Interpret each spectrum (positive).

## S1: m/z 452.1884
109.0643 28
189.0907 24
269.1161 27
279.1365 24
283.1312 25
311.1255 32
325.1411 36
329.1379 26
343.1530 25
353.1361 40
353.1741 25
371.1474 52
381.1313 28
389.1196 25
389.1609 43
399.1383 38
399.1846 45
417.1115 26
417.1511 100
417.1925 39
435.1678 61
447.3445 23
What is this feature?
Likely formula C22H26O9 ([M+NH4]+, ion C22H30NO9+). Estimated probability 0.91. RT 287 s.
Peak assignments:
417.1511 C22H25O8+
381.1313 C22H21O6+
371.1474 C21H23O6+
353.1361 C21H21O5+
343.1530 C20H23O5+
329.1379 C19H21O5+
325.1411 C20H21O4+
311.1255 C19H19O4+
283.1312 C18H19O3+
279.1365 C19H19O2+
269.1161 C17H17O3+
189.0907 C12H13O2+
109.0643 C7H9O+

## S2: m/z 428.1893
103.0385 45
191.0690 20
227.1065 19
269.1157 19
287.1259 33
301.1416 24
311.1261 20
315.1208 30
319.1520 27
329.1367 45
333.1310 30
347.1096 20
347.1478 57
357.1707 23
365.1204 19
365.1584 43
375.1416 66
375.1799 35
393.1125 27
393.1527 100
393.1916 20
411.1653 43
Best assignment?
Likely formula C20H26O9 ([M+NH4]+, ion C20H30NO9+). Estimated probability 0.96. RT 305 s.
Peak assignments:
393.1527 C20H25O8+
375.1416 C20H23O7+
365.1584 C19H25O7+
365.1204 C18H21O8+
347.1478 C19H23O6+
333.1310 C18H21O6+
329.1367 C19H21O5+
319.1520 C18H23O5+
315.1208 C18H19O5+
311.1261 C19H19O4+
301.1416 C18H21O4+
287.1259 C17H19O4+
269.1157 C17H17O3+
227.1065 C15H15O2+
191.0690 C11H11O3+
103.0385 C4H7O3+

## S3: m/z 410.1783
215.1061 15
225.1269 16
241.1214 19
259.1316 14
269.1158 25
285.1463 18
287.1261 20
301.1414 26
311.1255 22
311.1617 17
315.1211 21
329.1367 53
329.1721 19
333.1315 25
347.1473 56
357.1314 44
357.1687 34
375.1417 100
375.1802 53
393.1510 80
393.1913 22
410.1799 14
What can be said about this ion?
Likely formula C20H24O8 ([M+NH4]+, ion C20H28NO8+). Estimated probability 0.92. RT 309 s.
Peak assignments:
410.1799 precursor
375.1417 C20H23O7+
357.1314 C20H21O6+
347.1473 C19H23O6+
333.1315 C18H21O6+
329.1367 C19H21O5+
315.1211 C18H19O5+
311.1255 C19H19O4+
301.1414 C18H21O4+
287.1261 C17H19O4+
285.1463 C18H21O3+
269.1158 C17H17O3+
259.1316 C16H19O3+
241.1214 C16H17O2+
225.1269 C16H17O+
215.1061 C14H15O2+

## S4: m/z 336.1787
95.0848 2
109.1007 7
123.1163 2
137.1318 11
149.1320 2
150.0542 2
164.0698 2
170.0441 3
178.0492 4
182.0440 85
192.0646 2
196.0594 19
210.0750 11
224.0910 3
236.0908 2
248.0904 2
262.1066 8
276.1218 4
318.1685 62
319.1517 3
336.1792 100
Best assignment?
Likely formula C18H25NO5 ([M+H]+, ion C18H26NO5+). Estimated probability 0.82. RT 310 s.
Peak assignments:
336.1792 precursor
318.1685 C18H24NO4+
276.1218 C15H18NO4+
262.1066 C14H16NO4+
210.0750 C10H12NO4+
196.0594 C9H10NO4+
182.0440 C8H8NO4+
178.0492 C9H8NO3+
137.1318 C10H17+
109.1007 C8H13+

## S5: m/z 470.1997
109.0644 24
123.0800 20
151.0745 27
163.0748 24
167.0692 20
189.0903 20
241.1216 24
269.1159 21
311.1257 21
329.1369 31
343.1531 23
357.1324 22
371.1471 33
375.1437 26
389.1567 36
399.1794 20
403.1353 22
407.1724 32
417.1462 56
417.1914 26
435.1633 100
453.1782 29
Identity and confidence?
Likely formula C22H28O10 ([M+NH4]+, ion C22H32NO10+). Estimated probability 0.91. RT 314 s.
Peak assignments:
435.1633 C22H27O9+
389.1567 C21H25O7+
371.1471 C21H23O6+
357.1324 C20H21O6+
343.1531 C20H23O5+
329.1369 C19H21O5+
311.1257 C19H19O4+
241.1216 C16H17O2+
189.0903 C12H13O2+
167.0692 C9H11O3+
163.0748 C10H11O2+
151.0745 C9H11O2+
123.0800 C8H11O+
109.0644 C7H9O+

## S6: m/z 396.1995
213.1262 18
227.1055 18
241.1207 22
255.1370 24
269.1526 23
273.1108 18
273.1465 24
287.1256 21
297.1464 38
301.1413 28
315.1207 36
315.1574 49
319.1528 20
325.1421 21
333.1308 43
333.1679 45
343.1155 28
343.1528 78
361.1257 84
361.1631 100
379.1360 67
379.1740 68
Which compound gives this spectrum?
Likely formula C20H26O7 ([M+NH4]+, ion C20H30NO7+). Estimated probability 0.98. RT 319 s.
Peak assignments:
379.1740 C20H27O7+
361.1631 C20H25O6+
343.1528 C20H23O5+
333.1679 C19H25O5+
333.1308 C18H21O6+
325.1421 C20H21O4+
319.1528 C18H23O5+
315.1574 C19H23O4+
315.1207 C18H19O5+
301.1413 C18H21O4+
297.1464 C19H21O3+
287.1256 C17H19O4+
273.1465 C17H21O3+
269.1526 C18H21O2+
255.1370 C17H19O2+
213.1262 C15H17O+

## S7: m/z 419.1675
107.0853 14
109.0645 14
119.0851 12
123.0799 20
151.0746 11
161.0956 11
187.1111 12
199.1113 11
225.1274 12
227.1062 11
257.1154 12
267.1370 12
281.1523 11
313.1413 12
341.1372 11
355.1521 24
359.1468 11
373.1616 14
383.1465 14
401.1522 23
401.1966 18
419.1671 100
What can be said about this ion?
The ion is C22H27O8+. Estimated probability 0.93. RT 332 s.
Peak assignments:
419.1671 precursor
383.1465 C22H23O6+
373.1616 C21H25O6+
359.1468 C20H23O6+
355.1521 C21H23O5+
341.1372 C20H21O5+
313.1413 C19H21O4+
281.1523 C19H21O2+
267.1370 C18H19O2+
257.1154 C16H17O3+
227.1062 C15H15O2+
225.1274 C16H17O+
199.1113 C14H15O+
187.1111 C13H15O+
161.0956 C11H13O+
151.0746 C9H11O2+
123.0799 C8H11O+
119.0851 C9H11+
109.0645 C7H9O+
107.0853 C8H11+

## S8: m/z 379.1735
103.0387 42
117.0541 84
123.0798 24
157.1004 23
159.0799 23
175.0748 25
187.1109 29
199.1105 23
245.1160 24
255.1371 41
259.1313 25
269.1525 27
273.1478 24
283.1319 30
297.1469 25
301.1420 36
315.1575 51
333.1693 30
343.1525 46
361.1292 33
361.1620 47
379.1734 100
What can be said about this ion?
The ion is C20H27O7+. Estimated probability 1.00. RT 335 s.
Peak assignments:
379.1734 precursor
361.1620 C20H25O6+
343.1525 C20H23O5+
333.1693 C19H25O5+
315.1575 C19H23O4+
301.1420 C18H21O4+
297.1469 C19H21O3+
283.1319 C18H19O3+
273.1478 C17H21O3+
269.1525 C18H21O2+
259.1313 C16H19O3+
255.1371 C17H19O2+
245.1160 C15H17O3+
199.1105 C14H15O+
187.1109 C13H15O+
175.0748 C11H11O2+
159.0799 C11H11O+
157.1004 C12H13+
123.0798 C8H11O+
117.0541 C5H9O3+
103.0387 C4H7O3+

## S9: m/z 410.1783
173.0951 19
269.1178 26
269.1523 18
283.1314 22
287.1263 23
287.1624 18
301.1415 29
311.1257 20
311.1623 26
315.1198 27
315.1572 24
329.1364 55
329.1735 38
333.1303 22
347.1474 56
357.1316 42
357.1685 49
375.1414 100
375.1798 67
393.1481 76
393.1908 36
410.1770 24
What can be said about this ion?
Likely formula C20H24O8 ([M+NH4]+, ion C20H28NO8+). Estimated probability 0.93. RT 336 s.
Peak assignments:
410.1770 precursor
375.1414 C20H23O7+
357.1316 C20H21O6+
347.1474 C19H23O6+
329.1364 C19H21O5+
315.1572 C19H23O4+
311.1257 C19H19O4+
301.1415 C18H21O4+
287.1624 C18H23O3+
287.1263 C17H19O4+
283.1314 C18H19O3+
269.1523 C18H21O2+
173.0951 C12H13O+

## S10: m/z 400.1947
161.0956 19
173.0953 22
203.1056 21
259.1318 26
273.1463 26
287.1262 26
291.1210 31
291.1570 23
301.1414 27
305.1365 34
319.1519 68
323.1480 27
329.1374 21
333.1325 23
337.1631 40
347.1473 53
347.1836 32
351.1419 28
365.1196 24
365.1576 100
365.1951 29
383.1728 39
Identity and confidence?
Likely formula C19H26O8 ([M+NH4]+, ion C19H30NO8+). Estimated probability 0.95. RT 347 s.
Peak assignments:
365.1576 C19H25O7+
351.1419 C18H23O7+
347.1473 C19H23O6+
337.1631 C18H25O6+
333.1325 C18H21O6+
329.1374 C19H21O5+
323.1480 C17H23O6+
319.1519 C18H23O5+
305.1365 C17H21O5+
301.1414 C18H21O4+
291.1570 C17H23O4+
291.1210 C16H19O5+
287.1262 C17H19O4+
259.1318 C16H19O3+
203.1056 C13H15O2+
173.0953 C12H13O+
161.0956 C11H13O+

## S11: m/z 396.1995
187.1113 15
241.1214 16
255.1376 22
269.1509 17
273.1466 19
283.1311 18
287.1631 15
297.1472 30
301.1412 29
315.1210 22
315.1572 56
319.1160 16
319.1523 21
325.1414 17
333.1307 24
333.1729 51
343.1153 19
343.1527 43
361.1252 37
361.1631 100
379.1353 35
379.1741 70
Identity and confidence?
Likely formula C20H26O7 ([M+NH4]+, ion C20H30NO7+). Estimated probability 0.97. RT 348 s.
Peak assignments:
379.1741 C20H27O7+
361.1631 C20H25O6+
343.1527 C20H23O5+
333.1307 C18H21O6+
325.1414 C20H21O4+
319.1523 C18H23O5+
319.1160 C17H19O6+
315.1572 C19H23O4+
315.1210 C18H19O5+
301.1412 C18H21O4+
297.1472 C19H21O3+
287.1631 C18H23O3+
283.1311 C18H19O3+
273.1466 C17H21O3+
255.1376 C17H19O2+
187.1113 C13H15O+

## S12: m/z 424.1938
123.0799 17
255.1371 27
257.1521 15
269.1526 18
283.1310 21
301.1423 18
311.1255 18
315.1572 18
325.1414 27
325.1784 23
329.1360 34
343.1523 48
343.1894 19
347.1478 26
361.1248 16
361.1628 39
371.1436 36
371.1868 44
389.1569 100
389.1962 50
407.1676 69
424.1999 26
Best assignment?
Likely formula C21H26O8 ([M+NH4]+, ion C21H30NO8+). Estimated probability 0.94. RT 354 s.
Peak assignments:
424.1999 precursor
407.1676 C21H27O8+
389.1569 C21H25O7+
361.1628 C20H25O6+
347.1478 C19H23O6+
343.1523 C20H23O5+
329.1360 C19H21O5+
325.1414 C20H21O4+
315.1572 C19H23O4+
311.1255 C19H19O4+
301.1423 C18H21O4+
283.1310 C18H19O3+
269.1526 C18H21O2+
257.1521 C17H21O2+
255.1371 C17H19O2+
123.0799 C8H11O+

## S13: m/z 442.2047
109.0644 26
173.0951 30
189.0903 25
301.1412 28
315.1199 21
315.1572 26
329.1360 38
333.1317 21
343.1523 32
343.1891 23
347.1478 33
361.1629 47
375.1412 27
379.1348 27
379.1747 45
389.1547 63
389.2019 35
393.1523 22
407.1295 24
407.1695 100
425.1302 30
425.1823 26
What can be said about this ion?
The ion is C21H32NO9+. Estimated probability 1.00. RT 355 s.
Peak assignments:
407.1695 C21H27O8+
393.1523 C20H25O8+
389.2019 C18H31NO8+•
379.1747 C20H27O7+
375.1412 C20H23O7+
361.1629 C20H25O6+
347.1478 C19H23O6+
343.1523 C20H23O5+
333.1317 C18H21O6+
329.1360 C19H21O5+
315.1572 C19H23O4+
301.1412 C18H21O4+
189.0903 C12H13O2+
173.0951 C12H13O+
109.0644 C7H9O+

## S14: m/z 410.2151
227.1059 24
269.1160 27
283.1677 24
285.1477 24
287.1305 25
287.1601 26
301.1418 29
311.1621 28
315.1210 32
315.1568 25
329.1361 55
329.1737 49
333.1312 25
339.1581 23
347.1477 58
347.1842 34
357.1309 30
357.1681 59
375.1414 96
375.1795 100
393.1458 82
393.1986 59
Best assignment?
Likely formula C21H28O7 ([M+NH4]+, ion C21H32NO7+). Estimated probability 0.96. RT 356 s.
Peak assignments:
375.1795 C21H27O6+
357.1681 C21H25O5+
347.1842 C20H27O5+
347.1477 C19H23O6+
339.1581 C21H23O4+
333.1312 C18H21O6+
329.1737 C20H25O4+
329.1361 C19H21O5+
315.1568 C19H23O4+
315.1210 C18H19O5+
311.1621 C20H23O3+
301.1418 C18H21O4+
285.1477 C18H21O3+
283.1677 C19H23O2+

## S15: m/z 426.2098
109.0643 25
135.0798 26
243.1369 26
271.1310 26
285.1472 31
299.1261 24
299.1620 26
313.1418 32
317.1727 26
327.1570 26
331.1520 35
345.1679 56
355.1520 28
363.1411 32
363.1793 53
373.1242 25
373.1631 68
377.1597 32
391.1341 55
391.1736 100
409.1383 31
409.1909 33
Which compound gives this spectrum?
Likely formula C21H28O8 ([M+NH4]+, ion C21H32NO8+). Estimated probability 0.95. RT 372 s.
Peak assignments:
391.1736 C21H27O7+
373.1631 C21H25O6+
363.1793 C20H27O6+
363.1411 C19H23O7+
355.1520 C21H23O5+
345.1679 C20H25O5+
331.1520 C19H23O5+
327.1570 C20H23O4+
317.1727 C19H25O4+
313.1418 C19H21O4+
299.1620 C19H23O3+
299.1261 C18H19O4+
285.1472 C18H21O3+
243.1369 C16H19O2+
135.0798 C9H11O+
109.0643 C7H9O+

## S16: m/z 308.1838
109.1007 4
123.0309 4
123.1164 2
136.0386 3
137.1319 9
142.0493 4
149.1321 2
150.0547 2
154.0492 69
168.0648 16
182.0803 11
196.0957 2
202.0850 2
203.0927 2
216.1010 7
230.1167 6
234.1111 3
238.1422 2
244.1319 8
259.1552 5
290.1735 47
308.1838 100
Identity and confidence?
Likely formula C17H25NO4 ([M+H]+, ion C17H26NO4+). Estimated probability 0.99. RT 387 s.
Peak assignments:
308.1838 precursor
290.1735 C17H24NO3+
244.1319 C15H18NO2+
234.1111 C13H16NO3+
230.1167 C14H16NO2+
182.0803 C9H12NO3+
168.0648 C8H10NO3+
154.0492 C7H8NO3+
142.0493 C6H8NO3+
137.1319 C10H17+
136.0386 C7H6NO2+
109.1007 C8H13+

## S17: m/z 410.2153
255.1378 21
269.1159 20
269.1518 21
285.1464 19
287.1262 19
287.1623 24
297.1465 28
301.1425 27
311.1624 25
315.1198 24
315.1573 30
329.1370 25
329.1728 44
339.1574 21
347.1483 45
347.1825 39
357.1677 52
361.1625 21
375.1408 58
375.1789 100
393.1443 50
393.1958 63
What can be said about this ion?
Likely formula C21H28O7 ([M+NH4]+, ion C21H32NO7+). Estimated probability 0.95. RT 391 s.
Peak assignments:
375.1789 C21H27O6+
361.1625 C20H25O6+
357.1677 C21H25O5+
347.1483 C19H23O6+
339.1574 C21H23O4+
329.1728 C20H25O4+
329.1370 C19H21O5+
315.1573 C19H23O4+
311.1624 C20H23O3+
301.1425 C18H21O4+
297.1465 C19H21O3+
287.1623 C18H23O3+
285.1464 C18H21O3+
269.1518 C18H21O2+

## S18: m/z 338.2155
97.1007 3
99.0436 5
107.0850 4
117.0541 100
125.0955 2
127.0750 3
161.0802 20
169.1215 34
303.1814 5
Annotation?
Likely formula C15H28O7 ([M+NH4]+, ion C15H32NO7+). Estimated probability 0.96. RT 398 s.
Peak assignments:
169.1215 C10H17O2+
161.0802 C7H13O4+
117.0541 C5H9O3+
99.0436 C5H7O2+

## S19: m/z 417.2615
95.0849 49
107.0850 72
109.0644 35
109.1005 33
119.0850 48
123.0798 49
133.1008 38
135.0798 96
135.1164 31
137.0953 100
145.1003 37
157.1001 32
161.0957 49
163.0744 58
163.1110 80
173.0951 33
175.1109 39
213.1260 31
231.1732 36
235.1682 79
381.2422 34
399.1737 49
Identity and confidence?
The ion is C25H37O5+. Estimated probability 1.00. RT 398 s.
Peak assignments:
381.2422 C25H33O3+
235.1682 C15H23O2+
231.1732 C16H23O+
213.1260 C15H17O+
175.1109 C12H15O+
173.0951 C12H13O+
163.1110 C11H15O+
163.0744 C10H11O2+
161.0957 C11H13O+
157.1001 C12H13+
145.1003 C11H13+
137.0953 C9H13O+
135.1164 C10H15+
135.0798 C9H11O+
133.1008 C10H13+
123.0798 C8H11O+
119.0850 C9H11+
109.1005 C8H13+
109.0644 C7H9O+
107.0850 C8H11+
95.0849 C7H11+

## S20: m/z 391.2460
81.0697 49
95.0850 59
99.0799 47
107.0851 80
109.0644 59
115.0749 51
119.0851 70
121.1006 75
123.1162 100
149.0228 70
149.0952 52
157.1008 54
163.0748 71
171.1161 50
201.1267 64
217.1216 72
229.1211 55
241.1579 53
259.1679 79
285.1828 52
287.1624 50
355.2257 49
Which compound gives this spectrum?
The ion is C23H35O5+. Estimated probability 1.00. RT 401 s.
Peak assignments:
355.2257 C23H31O3+
287.1624 C18H23O3+
285.1828 C19H25O2+
259.1679 C17H23O2+
241.1579 C17H21O+
229.1211 C15H17O2+
217.1216 C14H17O2+
201.1267 C14H17O+
171.1161 C13H15+
163.0748 C10H11O2+
157.1008 C12H13+
149.0952 C10H13O+
149.0228 C8H5O3+
123.1162 C9H15+
121.1006 C9H13+
119.0851 C9H11+
115.0749 C6H11O2+
109.0644 C7H9O+
107.0851 C8H11+
99.0799 C6H11O+
95.0850 C7H11+
81.0697 C6H9+

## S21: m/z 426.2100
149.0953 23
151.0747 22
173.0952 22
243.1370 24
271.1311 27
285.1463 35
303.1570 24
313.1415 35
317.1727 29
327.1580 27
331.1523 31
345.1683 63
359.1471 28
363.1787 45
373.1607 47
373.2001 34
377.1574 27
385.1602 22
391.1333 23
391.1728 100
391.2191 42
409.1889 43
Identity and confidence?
Likely formula C21H28O8 ([M+NH4]+, ion C21H32NO8+). Estimated probability 0.92. RT 402 s.
Peak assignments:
391.1728 C21H27O7+
377.1574 C20H25O7+
363.1787 C20H27O6+
359.1471 C20H23O6+
345.1683 C20H25O5+
331.1523 C19H23O5+
327.1580 C20H23O4+
317.1727 C19H25O4+
313.1415 C19H21O4+
303.1570 C18H23O4+
285.1463 C18H21O3+
243.1370 C16H19O2+
173.0952 C12H13O+
151.0747 C9H11O2+
149.0953 C10H13O+

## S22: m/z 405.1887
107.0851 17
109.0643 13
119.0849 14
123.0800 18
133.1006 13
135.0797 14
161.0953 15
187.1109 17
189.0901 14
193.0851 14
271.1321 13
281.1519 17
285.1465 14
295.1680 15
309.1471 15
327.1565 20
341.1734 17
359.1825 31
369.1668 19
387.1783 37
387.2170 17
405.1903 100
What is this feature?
The ion is C22H29O7+. Estimated probability 1.00. RT 406 s.
Peak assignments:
405.1903 precursor
387.1783 C22H27O6+
369.1668 C22H25O5+
359.1825 C21H27O5+
341.1734 C21H25O4+
309.1471 C20H21O3+
295.1680 C20H23O2+
285.1465 C18H21O3+
281.1519 C19H21O2+
271.1321 C17H19O3+
193.0851 C11H13O3+
189.0901 C12H13O2+
187.1109 C13H15O+
161.0953 C11H13O+
135.0797 C9H11O+
133.1006 C10H13+
123.0800 C8H11O+
119.0849 C9H11+
109.0643 C7H9O+
107.0851 C8H11+

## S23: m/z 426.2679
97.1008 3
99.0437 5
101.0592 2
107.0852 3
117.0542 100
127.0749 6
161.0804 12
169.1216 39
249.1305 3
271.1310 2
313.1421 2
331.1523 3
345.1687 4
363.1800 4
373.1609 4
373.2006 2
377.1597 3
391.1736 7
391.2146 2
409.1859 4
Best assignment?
Likely formula C19H36O9 ([M+NH4]+, ion C19H40NO9+). Estimated probability 0.93. RT 412 s.
Peak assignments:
169.1216 C10H17O2+
161.0804 C7H13O4+
127.0749 C7H11O2+
117.0542 C5H9O3+
99.0437 C5H7O2+

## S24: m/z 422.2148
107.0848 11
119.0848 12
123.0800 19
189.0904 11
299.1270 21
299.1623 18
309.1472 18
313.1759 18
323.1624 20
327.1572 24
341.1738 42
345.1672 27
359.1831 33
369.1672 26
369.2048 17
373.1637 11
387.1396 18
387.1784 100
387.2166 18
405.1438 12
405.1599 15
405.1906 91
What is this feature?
Likely formula C22H28O7 ([M+NH4]+, ion C22H32NO7+). Estimated probability 0.94. RT 419 s.
Peak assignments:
405.1906 C22H29O7+
387.1784 C22H27O6+
373.1637 C21H25O6+
369.1672 C22H25O5+
359.1831 C21H27O5+
345.1672 C20H25O5+
341.1738 C21H25O4+
327.1572 C20H23O4+
323.1624 C21H23O3+
309.1472 C20H21O3+
299.1623 C19H23O3+
189.0904 C12H13O2+
123.0800 C8H11O+
119.0848 C9H11+
107.0848 C8H11+

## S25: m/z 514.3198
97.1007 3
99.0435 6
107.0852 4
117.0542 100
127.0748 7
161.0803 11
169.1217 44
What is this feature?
Likely formula C23H44O11 ([M+NH4]+, ion C23H48NO11+). Estimated probability 0.94. RT 422 s.
Peak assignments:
169.1217 C10H17O2+
161.0803 C7H13O4+
127.0748 C7H11O2+
117.0542 C5H9O3+
99.0435 C5H7O2+

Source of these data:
Source given for the study: environmental samples
Acquired on: Q Exactive
Setting: Amazon rain-forest soil
Extract: solid phase extraction (PPL), methanol
Material: soil dissolved organic matter
Method: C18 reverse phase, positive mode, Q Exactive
Study: Soil DOM
Repository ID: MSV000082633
